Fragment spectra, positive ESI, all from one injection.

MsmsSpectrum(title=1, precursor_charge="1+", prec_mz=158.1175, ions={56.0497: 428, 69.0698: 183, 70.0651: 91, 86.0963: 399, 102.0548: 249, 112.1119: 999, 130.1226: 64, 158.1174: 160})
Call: Likely formula C8H15NO2 ([M+H]+, ion C8H16NO2+). Elutes at 509 s.
Fragment ions: 56.0497 = C3H6N+ loss of C5H10O2; 69.0698 = C5H9+ loss of C3H7NO2; 70.0651 = C4H8N+ loss of C4H8O2; 86.0963 = C5H12N+ loss of C3H4O2; 102.0548 = C4H8NO2+ loss of C4H8; 112.1119 = C7H14N+ loss of CH2O2; 130.1226 = C7H16NO+ loss of CO; 158.1174 = C8H16NO2+ (precursor)
Ranked candidates for C8H15NO2 [M+H]+: 2-(ethenylamino)-4-methylpentanoic acid, C=CNC(CC(C)C)C(=O)O 0.13; 2-methyl-4-(2-methylpropyl)-1,3-oxazolidin-5-one, CC(C)CC1NC(C)OC1=O 0.04; not listed 0.83

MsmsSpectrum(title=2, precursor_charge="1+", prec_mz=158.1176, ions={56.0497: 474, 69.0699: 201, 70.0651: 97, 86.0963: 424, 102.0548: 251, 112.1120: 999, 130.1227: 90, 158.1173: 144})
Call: Likely formula C8H15NO2 ([M+H]+, ion C8H16NO2+). Elutes at 512 s.
Fragment ions: 56.0497 = C3H6N+ loss of C5H10O2; 69.0699 = C5H9+ loss of C3H7NO2; 70.0651 = C4H8N+ loss of C4H8O2; 86.0963 = C5H12N+ loss of C3H4O2; 102.0548 = C4H8NO2+ loss of C4H8; 112.1120 = C7H14N+ loss of CH2O2; 130.1227 = C7H16NO+ loss of CO; 158.1173 = C8H16NO2+ (precursor)
Ranked candidates for C8H15NO2 [M+H]+: 2-(ethenylamino)-4-methylpentanoic acid, C=CNC(CC(C)C)C(=O)O 0.13; 2-methyl-4-(2-methylpropyl)-1,3-oxazolidin-5-one, CC(C)CC1NC(C)OC1=O 0.04; not listed 0.83

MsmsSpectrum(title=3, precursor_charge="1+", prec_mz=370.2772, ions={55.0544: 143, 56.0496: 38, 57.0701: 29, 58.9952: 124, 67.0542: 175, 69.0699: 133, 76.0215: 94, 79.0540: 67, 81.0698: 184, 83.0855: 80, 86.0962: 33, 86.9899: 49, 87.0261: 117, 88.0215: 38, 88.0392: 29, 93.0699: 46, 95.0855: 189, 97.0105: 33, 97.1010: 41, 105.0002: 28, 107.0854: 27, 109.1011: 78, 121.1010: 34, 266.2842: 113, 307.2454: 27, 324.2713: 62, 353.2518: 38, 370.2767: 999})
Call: Tentative composition C21H40NO2S+. Elutes at 514 s.
Fragment ions: 55.0544 = C4H7+; 56.0496 = C3H6N+; 57.0701 = C4H9+; 58.9952 = C2H3S+; 67.0542 = C5H7+; 69.0699 = C5H9+; 76.0215 = C2H6NS+; 79.0540 = C6H7+; 81.0698 = C6H9+; 83.0855 = C6H11+; 86.0962 = C5H12N+; 86.9899 = C3H3OS+; 87.0261 = C4H7S+; 88.0215 = C3H6NS+; 88.0392 = C3H6NO2+; 93.0699 = C7H9+; 95.0855 = C7H11+; 97.0105 = C5H5S+; 97.1010 = C7H13+; 105.0002 = C3H5O2S+; 107.0854 = C8H11+; 109.1011 = C8H13+; 121.1010 = C9H13+; 266.2842 = C18H36N+ loss of C3H4O2S; 307.2454 = C20H35S+ loss of CH5NO2; 324.2713 = C20H38NS+ loss of CH2O2; 353.2518 = C21H37O2S+ loss of NH3; 370.2767 = C21H40NO2S+ (precursor)
Ranked candidates for C21H39NO2S [M+H]+: CCCCCCCCC=CCCCCCCCC1NC(C(=O)O)CS1 (in silico) 0.16; not listed 0.84

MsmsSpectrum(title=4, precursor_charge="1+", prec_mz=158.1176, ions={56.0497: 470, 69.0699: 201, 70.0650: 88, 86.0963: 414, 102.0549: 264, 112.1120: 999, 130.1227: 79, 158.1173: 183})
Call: Likely formula C8H15NO2 ([M+H]+, ion C8H16NO2+). Elutes at 516 s.
Fragment ions: 56.0497 = C3H6N+ loss of C5H10O2; 69.0699 = C5H9+ loss of C3H7NO2; 70.0650 = C4H8N+ loss of C4H8O2; 86.0963 = C5H12N+ loss of C3H4O2; 102.0549 = C4H8NO2+ loss of C4H8; 112.1120 = C7H14N+ loss of CH2O2; 130.1227 = C7H16NO+ loss of CO; 158.1173 = C8H16NO2+ (precursor)
Ranked candidates for C8H15NO2 [M+H]+: 2-(ethenylamino)-4-methylpentanoic acid, C=CNC(CC(C)C)C(=O)O 0.13; 2-methyl-4-(2-methylpropyl)-1,3-oxazolidin-5-one, CC(C)CC1NC(C)OC1=O 0.04; not listed 0.83

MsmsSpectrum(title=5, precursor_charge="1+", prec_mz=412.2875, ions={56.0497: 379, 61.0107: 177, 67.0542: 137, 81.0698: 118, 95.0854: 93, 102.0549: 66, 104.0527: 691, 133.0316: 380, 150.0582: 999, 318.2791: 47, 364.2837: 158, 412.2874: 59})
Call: Lipid FA 18:2 amide of methionine (C23H41NO3S, [M+H]+), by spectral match. Elutes at 511 s.
Fragment ions: 56.0497 = C3H6N+; 61.0107 = C2H5S+; 67.0542 = C5H7+; 81.0698 = C6H9+; 95.0854 = C7H11+; 102.0549 = C4H8NO2+; 104.0527 = C4H10NS+; 133.0316 = C5H9O2S+; 150.0582 = C5H12NO2S+; 318.2791 = C21H36NO+ loss of C2H6O2S; 364.2837 = C22H38NO3+ loss of CH4S; 412.2874 = C23H42NO3S+ (precursor)

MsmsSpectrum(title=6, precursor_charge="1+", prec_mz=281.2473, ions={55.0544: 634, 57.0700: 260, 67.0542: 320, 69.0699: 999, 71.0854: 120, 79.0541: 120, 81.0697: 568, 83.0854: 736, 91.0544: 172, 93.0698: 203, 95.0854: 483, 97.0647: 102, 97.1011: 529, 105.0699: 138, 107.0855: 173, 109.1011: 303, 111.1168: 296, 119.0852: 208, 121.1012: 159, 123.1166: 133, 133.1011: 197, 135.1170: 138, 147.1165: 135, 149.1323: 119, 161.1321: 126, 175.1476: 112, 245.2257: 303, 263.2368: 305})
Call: Ion formula C18H33O2+; adduct and structure open. Class: Fatty Acyls. Elutes at 516 s.
Fragment ions: 55.0544 = C4H7+; 57.0700 = C4H9+; 67.0542 = C5H7+; 69.0699 = C5H9+; 71.0854 = C5H11+; 79.0541 = C6H7+; 81.0697 = C6H9+; 83.0854 = C6H11+ loss of C12H22O2; 91.0544 = C7H7+ loss of C11H26O2; 93.0698 = C7H9+ loss of C11H24O2; 95.0854 = C7H11+ loss of C11H22O2; 97.0647 = C6H9O+ loss of C12H24O; 97.1011 = C7H13+ loss of C11H20O2; 105.0699 = C8H9+ loss of C10H24O2; 107.0855 = C8H11+ loss of C10H22O2; 109.1011 = C8H13+ loss of C10H20O2; 111.1168 = C8H15+ loss of C10H18O2; 119.0852 = C9H11+ loss of C9H22O2; 121.1012 = C9H13+ loss of C9H20O2; 123.1166 = C9H15+ loss of C9H18O2; 133.1011 = C10H13+ loss of C8H20O2; 135.1170 = C10H15+ loss of C8H18O2; 147.1165 = C11H15+ loss of C7H18O2; 149.1323 = C11H17+ loss of C7H16O2; 245.2257 = C18H29+ loss of 2 H2O; 263.2368 = C18H31O+ loss of H2O

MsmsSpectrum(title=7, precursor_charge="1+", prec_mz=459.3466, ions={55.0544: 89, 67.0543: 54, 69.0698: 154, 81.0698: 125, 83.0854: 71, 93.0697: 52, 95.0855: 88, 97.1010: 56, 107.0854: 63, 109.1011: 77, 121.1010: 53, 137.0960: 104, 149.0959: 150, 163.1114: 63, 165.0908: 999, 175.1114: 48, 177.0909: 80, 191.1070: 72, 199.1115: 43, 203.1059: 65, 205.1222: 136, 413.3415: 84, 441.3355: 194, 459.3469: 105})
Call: Ion formula C29H47O4+; adduct and structure open. Elutes at 511 s.
Fragment ions: 55.0544 = C4H7+; 67.0543 = C5H7+; 69.0698 = C5H9+; 81.0698 = C6H9+; 83.0854 = C6H11+; 93.0697 = C7H9+; 95.0855 = C7H11+; 97.1010 = C7H13+; 107.0854 = C8H11+; 109.1011 = C8H13+; 121.1010 = C9H13+; 137.0960 = C9H13O+; 149.0959 = C10H13O+; 163.1114 = C11H15O+; 165.0908 = C10H13O2+; 175.1114 = C12H15O+; 177.0909 = C11H13O2+; 191.1070 = C12H15O2+; 199.1115 = C14H15O+; 203.1059 = C13H15O2+; 205.1222 = C13H17O2+; 413.3415 = C28H45O2+ loss of CH2O2; 441.3355 = C29H45O3+ loss of H2O; 459.3469 = C29H47O4+ (precursor)

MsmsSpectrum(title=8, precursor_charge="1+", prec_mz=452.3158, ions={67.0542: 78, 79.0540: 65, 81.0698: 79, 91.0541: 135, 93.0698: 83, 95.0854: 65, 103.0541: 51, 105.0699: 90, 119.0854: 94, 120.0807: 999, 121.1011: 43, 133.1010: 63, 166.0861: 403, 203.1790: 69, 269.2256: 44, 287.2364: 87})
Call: Likely formula C29H41NO3 ([M+H]+, ion C29H42NO3+). Elutes at 513 s.
Fragment ions: 67.0542 = C5H7+; 79.0540 = C6H7+; 81.0698 = C6H9+; 91.0541 = C7H7+; 93.0698 = C7H9+; 95.0854 = C7H11+; 103.0541 = C8H7+; 105.0699 = C8H9+; 119.0854 = C9H11+; 120.0807 = C8H10N+; 121.1011 = C9H13+; 133.1010 = C10H13+; 166.0861 = C9H12NO2+; 203.1790 = C15H23+; 269.2256 = C20H29+ loss of C9H13NO3; 287.2364 = C20H31O+ loss of C9H11NO2

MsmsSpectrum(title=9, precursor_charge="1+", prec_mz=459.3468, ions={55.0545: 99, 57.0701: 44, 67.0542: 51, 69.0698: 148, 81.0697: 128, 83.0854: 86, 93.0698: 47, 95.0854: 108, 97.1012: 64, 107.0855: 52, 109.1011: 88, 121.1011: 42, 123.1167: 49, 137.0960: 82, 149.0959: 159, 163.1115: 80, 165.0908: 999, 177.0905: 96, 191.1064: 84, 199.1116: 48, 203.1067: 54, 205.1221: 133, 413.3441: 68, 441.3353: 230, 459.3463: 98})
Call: Ion formula C29H47O4+; adduct and structure open. Class: Prenol lipids. Elutes at 515 s.
Fragment ions: 55.0545 = C4H7+; 57.0701 = C4H9+; 67.0542 = C5H7+; 69.0698 = C5H9+; 81.0697 = C6H9+; 83.0854 = C6H11+; 93.0698 = C7H9+; 95.0854 = C7H11+; 97.1012 = C7H13+; 107.0855 = C8H11+; 109.1011 = C8H13+; 121.1011 = C9H13+; 123.1167 = C9H15+; 137.0960 = C9H13O+; 149.0959 = C10H13O+; 163.1115 = C11H15O+; 165.0908 = C10H13O2+; 177.0905 = C11H13O2+; 191.1064 = C12H15O2+; 199.1116 = C14H15O+; 203.1067 = C13H15O2+; 205.1221 = C13H17O2+; 441.3353 = C29H45O3+ loss of H2O; 459.3463 = C29H47O4+ (precursor)

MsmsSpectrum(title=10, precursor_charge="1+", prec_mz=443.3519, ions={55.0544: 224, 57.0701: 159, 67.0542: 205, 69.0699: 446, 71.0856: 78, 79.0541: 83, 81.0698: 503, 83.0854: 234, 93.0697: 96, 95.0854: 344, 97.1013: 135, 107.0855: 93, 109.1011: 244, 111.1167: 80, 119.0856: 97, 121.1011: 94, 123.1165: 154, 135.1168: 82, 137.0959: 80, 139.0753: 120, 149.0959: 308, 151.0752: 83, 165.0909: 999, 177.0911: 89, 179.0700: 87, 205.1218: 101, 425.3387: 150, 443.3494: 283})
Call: Ion formula C29H47O3+; adduct and structure open. Class: Prenol lipids. Elutes at 513 s.
Fragment ions: 55.0544 = C4H7+; 57.0701 = C4H9+; 67.0542 = C5H7+; 69.0699 = C5H9+; 71.0856 = C5H11+; 79.0541 = C6H7+; 81.0698 = C6H9+; 83.0854 = C6H11+; 93.0697 = C7H9+; 95.0854 = C7H11+; 97.1013 = C7H13+; 107.0855 = C8H11+; 109.1011 = C8H13+; 111.1167 = C8H15+; 119.0856 = C9H11+; 121.1011 = C9H13+; 123.1165 = C9H15+; 135.1168 = C10H15+; 137.0959 = C9H13O+; 139.0753 = C8H11O2+; 149.0959 = C10H13O+; 151.0752 = C9H11O2+; 165.0909 = C10H13O2+; 177.0911 = C11H13O2+; 179.0700 = C10H11O3+; 205.1218 = C13H17O2+; 443.3494 = C29H47O3+ (precursor)
Ranked candidates: 13'-carboxy-alpha-tocopherol, Cc1c(C)c2c(c(C)c1O)CCC(C)(CCCC(C)CCCC(C)CCCC(C)C(=O)O)O2 as [M+H-H2O]+ 0.17; CC(C)=CCCC(C)=CCCC(C)=CCCC(C)(O)CCc1c(C)c(O)c(C)c(C)c1O as [M+H]+ 0.06; CC(C=O)=CCCC(C)CCCC(C)CCCC1(C)CCc2c(C)c(O)c(C)c(C)c2O1 as [M+H]+ (in silico) 0.04; not listed 0.73

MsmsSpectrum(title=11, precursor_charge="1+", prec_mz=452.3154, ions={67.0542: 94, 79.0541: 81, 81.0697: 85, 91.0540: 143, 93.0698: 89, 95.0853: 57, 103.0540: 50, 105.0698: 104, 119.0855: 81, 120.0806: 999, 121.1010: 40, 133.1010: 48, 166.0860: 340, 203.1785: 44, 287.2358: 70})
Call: Likely formula C29H41NO3 ([M+H]+, ion C29H42NO3+). Elutes at 517 s.
Fragment ions: 67.0542 = C5H7+; 79.0541 = C6H7+; 81.0697 = C6H9+; 91.0540 = C7H7+; 93.0698 = C7H9+; 95.0853 = C7H11+; 103.0540 = C8H7+; 105.0698 = C8H9+; 119.0855 = C9H11+; 120.0806 = C8H10N+; 121.1010 = C9H13+; 133.1010 = C10H13+; 166.0860 = C9H12NO2+; 203.1785 = C15H23+; 287.2358 = C20H31O+ loss of C9H11NO2

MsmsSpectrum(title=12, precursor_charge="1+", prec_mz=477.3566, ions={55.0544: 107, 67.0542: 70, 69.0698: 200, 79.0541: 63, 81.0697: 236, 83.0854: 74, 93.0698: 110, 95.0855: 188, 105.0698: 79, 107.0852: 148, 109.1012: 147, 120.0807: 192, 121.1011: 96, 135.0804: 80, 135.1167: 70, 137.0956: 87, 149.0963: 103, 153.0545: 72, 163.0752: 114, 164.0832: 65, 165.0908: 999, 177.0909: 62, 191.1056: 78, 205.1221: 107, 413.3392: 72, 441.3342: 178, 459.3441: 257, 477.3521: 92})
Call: Formula only (level 4): ion C29H49O5+; adduct uncertain. Elutes at 518 s.
Fragment ions: 55.0544 = C4H7+; 67.0542 = C5H7+; 69.0698 = C5H9+; 79.0541 = C6H7+; 81.0697 = C6H9+; 83.0854 = C6H11+; 93.0698 = C7H9+; 95.0855 = C7H11+; 105.0698 = C8H9+; 107.0852 = C8H11+; 109.1012 = C8H13+; 121.1011 = C9H13+; 135.0804 = C9H11O+; 135.1167 = C10H15+; 137.0956 = C9H13O+; 149.0963 = C10H13O+; 153.0545 = C8H9O3+; 163.0752 = C10H11O2+; 165.0908 = C10H13O2+; 177.0909 = C11H13O2+; 191.1056 = C12H15O2+; 205.1221 = C13H17O2+; 413.3392 = C28H45O2+ loss of CH2O2 + H2O; 441.3342 = C29H45O3+ loss of 2 H2O; 477.3521 = C29H49O5+ (precursor)

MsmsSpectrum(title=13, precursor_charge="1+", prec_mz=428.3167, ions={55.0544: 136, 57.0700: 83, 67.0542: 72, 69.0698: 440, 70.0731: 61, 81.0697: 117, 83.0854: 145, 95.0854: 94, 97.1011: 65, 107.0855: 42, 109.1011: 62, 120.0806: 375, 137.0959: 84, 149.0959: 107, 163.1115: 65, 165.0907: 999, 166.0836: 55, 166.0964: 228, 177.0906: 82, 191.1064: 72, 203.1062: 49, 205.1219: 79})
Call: FA 18:2 amide of phenylalanine, C27H41NO3, [M+H]+ (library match). Elutes at 519 s.
Fragment ions: 55.0544 = C4H7+; 57.0700 = C4H9+; 67.0542 = C5H7+; 69.0698 = C5H9+; 81.0697 = C6H9+; 83.0854 = C6H11+; 95.0854 = C7H11+; 97.1011 = C7H13+; 107.0855 = C8H11+; 109.1011 = C8H13+; 120.0806 = C8H10N+; 137.0959 = C9H13O+; 149.0959 = C10H13O+; 163.1115 = C11H15O+; 165.0907 = C10H13O2+; 177.0906 = C11H13O2+; 191.1064 = C12H15O2+; 203.1062 = C13H15O2+; 205.1219 = C13H17O2+

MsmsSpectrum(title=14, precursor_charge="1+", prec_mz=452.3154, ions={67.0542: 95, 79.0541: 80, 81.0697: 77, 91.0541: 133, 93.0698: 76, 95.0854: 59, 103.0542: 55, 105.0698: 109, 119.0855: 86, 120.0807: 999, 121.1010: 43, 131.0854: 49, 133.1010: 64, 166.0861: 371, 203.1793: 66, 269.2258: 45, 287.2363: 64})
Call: Likely formula C29H41NO3 ([M+H]+, ion C29H42NO3+). Class: Carboxylic acids and derivatives. Elutes at 510 s.
Fragment ions: 67.0542 = C5H7+; 79.0541 = C6H7+; 81.0697 = C6H9+; 91.0541 = C7H7+; 93.0698 = C7H9+; 95.0854 = C7H11+; 103.0542 = C8H7+; 105.0698 = C8H9+; 119.0855 = C9H11+; 120.0807 = C8H10N+; 121.1010 = C9H13+; 131.0854 = C10H11+; 133.1010 = C10H13+; 166.0861 = C9H12NO2+; 203.1793 = C15H23+; 269.2258 = C20H29+ loss of C9H13NO3; 287.2363 = C20H31O+ loss of C9H11NO2

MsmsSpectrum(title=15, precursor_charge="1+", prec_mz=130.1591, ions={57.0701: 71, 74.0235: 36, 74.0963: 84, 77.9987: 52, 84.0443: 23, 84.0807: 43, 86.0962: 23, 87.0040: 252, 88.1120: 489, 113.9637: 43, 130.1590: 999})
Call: Ion formula C8H20N+; adduct and structure open. Elutes at 515 s.
Fragment ions: 57.0701 = C4H9+ loss of C4H11N; 74.0963 = C4H12N+ loss of C4H8; 86.0962 = C5H12N+ loss of C3H8; 88.1120 = C5H14N+ loss of C3H6; 130.1590 = C8H20N+ (precursor)

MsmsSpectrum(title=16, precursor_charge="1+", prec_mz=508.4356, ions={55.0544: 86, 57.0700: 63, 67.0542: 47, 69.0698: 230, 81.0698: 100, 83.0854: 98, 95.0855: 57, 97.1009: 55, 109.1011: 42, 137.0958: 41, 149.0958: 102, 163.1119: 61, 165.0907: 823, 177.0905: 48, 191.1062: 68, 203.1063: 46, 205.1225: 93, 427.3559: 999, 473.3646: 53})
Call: Ion formula C31H58NO4+; adduct and structure open. Elutes at 518 s.
Fragment ions: 55.0544 = C4H7+; 57.0700 = C4H9+; 67.0542 = C5H7+; 69.0698 = C5H9+; 81.0698 = C6H9+; 83.0854 = C6H11+; 95.0855 = C7H11+; 97.1009 = C7H13+; 109.1011 = C8H13+; 137.0958 = C9H13O+; 149.0958 = C10H13O+; 163.1119 = C11H15O+; 165.0907 = C10H13O2+; 177.0905 = C11H13O2+; 191.1062 = C12H15O2+; 203.1063 = C13H15O2+; 205.1225 = C13H17O2+; 427.3559 = C29H47O2+ loss of C2H11NO2

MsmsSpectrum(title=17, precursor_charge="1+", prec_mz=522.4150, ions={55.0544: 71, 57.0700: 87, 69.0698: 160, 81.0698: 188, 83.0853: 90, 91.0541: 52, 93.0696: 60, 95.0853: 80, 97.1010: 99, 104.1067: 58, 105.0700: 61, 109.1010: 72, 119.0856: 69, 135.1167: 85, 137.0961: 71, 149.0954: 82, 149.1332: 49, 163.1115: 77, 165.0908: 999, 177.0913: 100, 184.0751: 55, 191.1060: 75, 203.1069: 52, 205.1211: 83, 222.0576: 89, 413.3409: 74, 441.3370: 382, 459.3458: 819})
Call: Ion formula C31H56NO5+; adduct and structure open. Elutes at 518 s.
Fragment ions: 55.0544 = C4H7+; 57.0700 = C4H9+; 69.0698 = C5H9+; 81.0698 = C6H9+; 83.0853 = C6H11+; 91.0541 = C7H7+; 93.0696 = C7H9+; 95.0853 = C7H11+; 97.1010 = C7H13+; 105.0700 = C8H9+; 109.1010 = C8H13+; 119.0856 = C9H11+; 135.1167 = C10H15+; 137.0961 = C9H13O+; 149.0954 = C10H13O+; 149.1332 = C11H17+; 163.1115 = C11H15O+; 165.0908 = C10H13O2+; 177.0913 = C11H13O2+; 184.0751 = C12H10NO+; 191.1060 = C12H15O2+; 203.1069 = C13H15O2+; 205.1211 = C13H17O2+; 413.3409 = C28H45O2+ loss of C3H11NO3; 441.3370 = C29H45O3+ loss of C2H11NO2; 459.3458 = C29H47O4+ loss of C2H9NO

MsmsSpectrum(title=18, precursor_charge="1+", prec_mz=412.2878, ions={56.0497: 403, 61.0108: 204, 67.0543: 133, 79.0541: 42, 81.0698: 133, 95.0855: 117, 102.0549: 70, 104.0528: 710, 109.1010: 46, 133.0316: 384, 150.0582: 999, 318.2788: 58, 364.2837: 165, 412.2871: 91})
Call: Lipid FA 18:2 amide of methionine (C23H41NO3S, [M+H]+), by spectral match. Elutes at 515 s.
Fragment ions: 56.0497 = C3H6N+; 61.0108 = C2H5S+; 67.0543 = C5H7+; 79.0541 = C6H7+; 81.0698 = C6H9+; 95.0855 = C7H11+; 102.0549 = C4H8NO2+; 104.0528 = C4H10NS+; 109.1010 = C8H13+; 133.0316 = C5H9O2S+; 150.0582 = C5H12NO2S+; 318.2788 = C21H36NO+ loss of C2H6O2S; 364.2837 = C22H38NO3+ loss of CH4S; 412.2871 = C23H42NO3S+ (precursor)

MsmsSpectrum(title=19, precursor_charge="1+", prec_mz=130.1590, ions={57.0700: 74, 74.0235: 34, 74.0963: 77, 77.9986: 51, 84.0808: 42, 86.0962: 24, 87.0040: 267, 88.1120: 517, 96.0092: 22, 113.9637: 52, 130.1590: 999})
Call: Ion formula C8H20N+; adduct and structure open. Class: Organonitrogen compounds. Elutes at 511 s.
Fragment ions: 57.0700 = C4H9+ loss of C4H11N; 74.0963 = C4H12N+ loss of C4H8; 86.0962 = C5H12N+ loss of C3H8; 88.1120 = C5H14N+ loss of C3H6; 130.1590 = C8H20N+ (precursor)

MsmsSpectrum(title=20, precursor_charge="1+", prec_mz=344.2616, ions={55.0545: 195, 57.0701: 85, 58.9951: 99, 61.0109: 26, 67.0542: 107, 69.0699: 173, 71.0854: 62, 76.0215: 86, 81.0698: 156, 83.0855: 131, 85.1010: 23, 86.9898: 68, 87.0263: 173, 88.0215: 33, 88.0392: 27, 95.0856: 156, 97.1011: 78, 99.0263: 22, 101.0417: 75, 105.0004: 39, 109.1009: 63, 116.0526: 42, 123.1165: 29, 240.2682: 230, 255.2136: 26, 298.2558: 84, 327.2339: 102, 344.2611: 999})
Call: Likely formula C19H37NO2S ([M+H]+, ion C19H38NO2S+). Elutes at 514 s.
Fragment ions: 55.0545 = C4H7+; 57.0701 = C4H9+; 58.9951 = C2H3S+; 61.0109 = C2H5S+; 67.0542 = C5H7+; 69.0699 = C5H9+; 71.0854 = C5H11+; 76.0215 = C2H6NS+; 81.0698 = C6H9+; 83.0855 = C6H11+; 85.1010 = C6H13+; 86.9898 = C3H3OS+; 87.0263 = C4H7S+; 88.0215 = C3H6NS+; 88.0392 = C3H6NO2+; 95.0856 = C7H11+; 97.1011 = C7H13+; 99.0263 = C5H7S+; 101.0417 = C5H9S+; 105.0004 = C3H5O2S+; 109.1009 = C8H13+; 116.0526 = C5H10NS+; 123.1165 = C9H15+; 240.2682 = C16H34N+ loss of C3H4O2S; 255.2136 = C16H31S+ loss of C3H7NO2; 298.2558 = C18H36NS+ loss of CH2O2; 327.2339 = C19H35O2S+ loss of NH3; 344.2611 = C19H38NO2S+ (precursor)
Ranked candidates for C19H37NO2S [M+H]+: CCCCCCCCCCCCCCCC1NC(C(=O)O)CS1 (in silico) 0.21; not listed 0.79

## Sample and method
Source: Mus musculus
Acquired on: Q Exactive
Study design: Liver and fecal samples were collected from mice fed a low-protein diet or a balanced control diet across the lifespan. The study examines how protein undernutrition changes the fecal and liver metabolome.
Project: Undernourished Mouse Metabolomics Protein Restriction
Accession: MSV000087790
